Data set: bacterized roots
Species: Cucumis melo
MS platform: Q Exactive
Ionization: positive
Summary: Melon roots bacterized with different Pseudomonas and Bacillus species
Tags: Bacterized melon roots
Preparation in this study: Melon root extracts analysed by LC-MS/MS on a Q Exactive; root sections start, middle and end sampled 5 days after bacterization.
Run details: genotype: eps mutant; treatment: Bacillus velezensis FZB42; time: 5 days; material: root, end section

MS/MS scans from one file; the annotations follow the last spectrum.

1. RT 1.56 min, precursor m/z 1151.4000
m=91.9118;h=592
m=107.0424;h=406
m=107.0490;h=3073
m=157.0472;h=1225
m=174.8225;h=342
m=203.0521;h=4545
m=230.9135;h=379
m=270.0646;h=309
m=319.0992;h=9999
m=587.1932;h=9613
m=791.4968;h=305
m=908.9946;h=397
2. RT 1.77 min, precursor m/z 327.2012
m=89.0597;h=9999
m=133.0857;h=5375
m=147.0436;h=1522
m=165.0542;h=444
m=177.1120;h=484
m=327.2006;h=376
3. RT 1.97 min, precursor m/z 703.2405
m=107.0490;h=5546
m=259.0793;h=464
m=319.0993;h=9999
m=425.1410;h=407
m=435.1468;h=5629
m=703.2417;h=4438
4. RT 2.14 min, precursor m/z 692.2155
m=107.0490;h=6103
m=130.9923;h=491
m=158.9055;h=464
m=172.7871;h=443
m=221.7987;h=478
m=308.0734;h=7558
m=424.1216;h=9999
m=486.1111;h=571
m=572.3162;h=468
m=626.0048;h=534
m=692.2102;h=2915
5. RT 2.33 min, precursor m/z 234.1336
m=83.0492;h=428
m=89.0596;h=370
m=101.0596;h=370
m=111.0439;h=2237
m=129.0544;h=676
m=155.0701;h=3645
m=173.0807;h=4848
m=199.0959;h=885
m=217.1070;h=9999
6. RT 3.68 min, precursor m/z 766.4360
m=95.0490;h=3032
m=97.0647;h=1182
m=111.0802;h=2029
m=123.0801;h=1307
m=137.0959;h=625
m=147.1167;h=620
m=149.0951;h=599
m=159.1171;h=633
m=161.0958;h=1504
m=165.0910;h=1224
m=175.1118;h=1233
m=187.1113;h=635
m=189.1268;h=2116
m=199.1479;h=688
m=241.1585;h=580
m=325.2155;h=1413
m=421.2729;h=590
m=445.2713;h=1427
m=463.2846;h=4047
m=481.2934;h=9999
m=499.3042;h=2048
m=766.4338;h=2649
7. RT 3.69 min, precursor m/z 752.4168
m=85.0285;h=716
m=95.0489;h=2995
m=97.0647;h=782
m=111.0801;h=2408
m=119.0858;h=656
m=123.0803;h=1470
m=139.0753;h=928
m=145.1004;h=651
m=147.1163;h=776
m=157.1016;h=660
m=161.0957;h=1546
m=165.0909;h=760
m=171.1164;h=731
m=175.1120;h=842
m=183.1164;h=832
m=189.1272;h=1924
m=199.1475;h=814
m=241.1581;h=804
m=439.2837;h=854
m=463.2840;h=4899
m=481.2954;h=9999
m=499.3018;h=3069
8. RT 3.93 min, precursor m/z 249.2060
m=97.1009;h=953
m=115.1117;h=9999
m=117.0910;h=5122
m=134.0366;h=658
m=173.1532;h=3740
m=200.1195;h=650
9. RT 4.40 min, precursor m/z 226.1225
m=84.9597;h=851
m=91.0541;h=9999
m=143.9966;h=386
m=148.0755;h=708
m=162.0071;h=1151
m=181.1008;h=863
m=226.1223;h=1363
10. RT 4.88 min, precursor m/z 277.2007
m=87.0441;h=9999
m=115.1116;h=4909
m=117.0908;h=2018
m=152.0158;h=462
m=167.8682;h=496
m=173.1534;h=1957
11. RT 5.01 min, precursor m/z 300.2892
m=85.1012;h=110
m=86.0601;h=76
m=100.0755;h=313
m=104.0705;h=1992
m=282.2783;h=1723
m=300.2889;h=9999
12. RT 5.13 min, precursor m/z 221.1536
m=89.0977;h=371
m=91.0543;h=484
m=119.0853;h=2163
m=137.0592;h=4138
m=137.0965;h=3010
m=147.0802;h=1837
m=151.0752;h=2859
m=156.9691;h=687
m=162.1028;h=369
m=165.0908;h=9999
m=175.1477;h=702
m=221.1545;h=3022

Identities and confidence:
1 (1151.4000): Ion formula C48H72NaO30+; adduct and structure open.
Peak assignments: 319.0992: C11H20NaO9+; 203.0521: C6H12NaO6+; 157.0472: C5H10NaO4+; 107.0490: C7H7O+
2 (327.2012): Ion formula C14H31O8+; adduct and structure open.
Peak assignments: 327.2006: precursor; 177.1120: C8H17O4+; 165.0542: C9H9O3+; 147.0436: C9H7O2+; 133.0857: C6H13O3+; 89.0597: C4H9O2+
3 (703.2405): C29H44NaO18+; most likely C29H44O18 as [M+Na]+. No structure assigned.
Peak assignments: 703.2417: precursor; 435.1468: C16H28NaO12+; 425.1410: C18H26NaO10+; 319.0993: C11H20NaO9+; 259.0793: C9H16NaO7+; 107.0490: C7H7O+
4 (692.2155): Ion formula C30H39NNaO16+; adduct and structure open. Another ion of the same compound would help confirm this.
Peak assignments: 692.2102: precursor; 308.0734: C12H15NNaO7+; 107.0490: C7H7O+
5 (234.1336): Ion formula C10H20NO5+; adduct and structure open.
Peak assignments: 217.1070: C10H17O5+ (NH3 lost); 199.0959: C10H15O4+ (H2O + NH3 lost); 173.0807: C8H13O4+ (C2H7NO lost); 155.0701: C8H11O3+ (C2H9NO2 lost); 129.0544: C6H9O3+; 111.0439: C6H7O2+; 83.0492: C5H7O+
6 (766.4360): C40H64NO13+; most likely C40H60O13 as [M+NH4]+. No structure assigned.
Peak assignments: 766.4338: precursor; 499.3042: C30H43O6+; 481.2934: C30H41O5+; 421.2729: C28H37O3+; 325.2155: C22H29O2+; 241.1585: C17H21O+; 199.1479: C15H19+; 189.1268: C13H17O+; 187.1113: C13H15O+; 175.1118: C12H15O+; 165.0910: C10H13O2+; 161.0958: C11H13O+; 159.1171: C12H15+; 149.0951: C10H13O+; 147.1167: C11H15+; 137.0959: C9H13O+; 123.0801: C8H11O+; 111.0802: C7H11O+; 97.0647: C6H9O+; 95.0490: C6H7O+
7 (752.4168): C39H62NO13+; most likely C39H58O13 as [M+NH4]+. No structure assigned.
Peak assignments: 481.2954: C30H41O5+; 439.2837: C28H39O4+; 241.1581: C17H21O+; 199.1475: C15H19+; 189.1272: C13H17O+; 183.1164: C14H15+; 175.1120: C12H15O+; 171.1164: C13H15+; 165.0909: C10H13O2+; 161.0957: C11H13O+; 157.1016: C12H13+; 147.1163: C11H15+; 145.1004: C11H13+; 139.0753: C8H11O2+; 123.0803: C8H11O+; 119.0858: C9H11+; 111.0801: C7H11O+; 97.0647: C6H9O+; 95.0489: C6H7O+; 85.0285: C4H5O2+
8 (249.2060): C13H29O4+; most likely C13H28O4 as [M+H]+. No structure assigned.
Peak assignments: 173.1532: C10H21O2+ (C3H8O2 lost); 117.0910: C6H13O2+; 115.1117: C7H15O+; 97.1009: C7H13+
Structure candidates for C13H28O4 [M+H]+, most likely first: Tri(propylene glycol) butyl ether, CCCCOCC(C)OCC(C)OCC(C)O, p=0.30; 2-[2-(2-butoxypropoxy)propoxy]propan-1-ol, CCCCOC(C)COC(C)COC(C)CO, p=0.08; 1-[1-(2-butoxypropoxy)propan-2-yloxy]propan-2-ol, CCCCOC(C)COCC(C)OCC(C)O, p=0.04; none of these, p=0.58
9 (226.1225): Ion formula C15H16NO+; adduct and structure open.
Peak assignments: 226.1223: precursor; 181.1008: C14H13+ (CH3NO lost); 148.0755: C9H10NO+ (C6H6 lost); 91.0541: C7H7+
10 (277.2007): C14H29O5+; most likely C14H28O5 as [M+H]+. No structure assigned.
Peak assignments: 173.1534: C10H21O2+; 117.0908: C6H13O2+; 115.1116: C7H15O+; 87.0441: C4H7O2+
11 (300.2892): C18H38NO2+; most likely C18H37NO2 as [M+H]+. No structure assigned.
Peak assignments: 300.2889: precursor; 282.2783: C18H36NO+ (H2O lost); 104.0705: C4H10NO2+; 100.0755: C5H10NO+; 85.1012: C6H13+
12 (221.1536): Ion formula C14H21O2+; adduct and structure open.
Peak assignments: 221.1545: precursor; 175.1477: C13H19+ (CH2O2 lost); 165.0908: C10H13O2+ (C4H8 lost); 151.0752: C9H11O2+ (C5H10 lost); 147.0802: C10H11O+ (C4H10O lost); 137.0965: C9H13O+ (C5H8O lost); 137.0592: C8H9O2+ (C6H12 lost); 119.0853: C9H11+; 91.0543: C7H7+
